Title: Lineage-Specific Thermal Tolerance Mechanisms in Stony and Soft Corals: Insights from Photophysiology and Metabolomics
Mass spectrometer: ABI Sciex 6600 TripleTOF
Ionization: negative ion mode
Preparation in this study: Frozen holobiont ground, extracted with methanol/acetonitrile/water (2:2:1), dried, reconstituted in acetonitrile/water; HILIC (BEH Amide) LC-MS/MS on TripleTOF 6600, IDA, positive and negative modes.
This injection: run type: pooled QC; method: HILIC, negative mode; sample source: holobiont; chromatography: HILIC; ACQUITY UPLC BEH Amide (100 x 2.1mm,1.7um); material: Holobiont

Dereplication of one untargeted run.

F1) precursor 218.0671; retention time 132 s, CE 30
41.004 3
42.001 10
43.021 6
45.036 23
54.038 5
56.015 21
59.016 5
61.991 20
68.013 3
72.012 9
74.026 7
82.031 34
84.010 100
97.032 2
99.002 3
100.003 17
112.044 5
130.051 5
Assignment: The ion is C8H12NO6-. Likely class: Carboxylic acids and derivatives.
Peak formulas, by exact mass: m/z 130.051 C5H8NO3-; m/z 100.003 C3H2NO3-; m/z 84.010 C3H2NO2-; m/z 82.031 C4H4NO-; m/z 74.026 C2H4NO2-; m/z 56.015 C2H2NO-

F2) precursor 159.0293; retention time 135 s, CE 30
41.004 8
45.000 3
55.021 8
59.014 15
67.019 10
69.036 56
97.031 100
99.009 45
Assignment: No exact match. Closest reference: Citramalic acid, CC(O)(CC(=O)O)C(=O)O ([M-H]- 147.0299), shifted by +12.0000 (+C). Likely C6H8O5, observed as [M-H]-. Treat the relationship as a lead only.
Peak formulas, by exact mass: m/z 99.009 C4H3O3-; m/z 97.031 C5H5O2-; m/z 69.036 C4H5O-; m/z 59.014 C2H3O2-; m/z 41.004 C2HO-

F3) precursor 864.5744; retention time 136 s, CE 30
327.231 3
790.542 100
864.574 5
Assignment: The ion is C48H83NO10P-. Likely class: Glycerophospholipids.

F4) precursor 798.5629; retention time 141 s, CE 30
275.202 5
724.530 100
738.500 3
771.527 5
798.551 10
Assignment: The ion is C44H81NO9P-. Likely class: Glycerophospholipids.
Peak formulas, by exact mass: m/z 275.202 C18H27O2-

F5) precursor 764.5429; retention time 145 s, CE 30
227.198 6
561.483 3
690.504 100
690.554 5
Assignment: Lipid PC 30:0 (C38H76NO8P, [M+CH3COO]-); chains and positions are not fixed.
Peak formulas, by exact mass: m/z 690.504 C37H73NO8P-
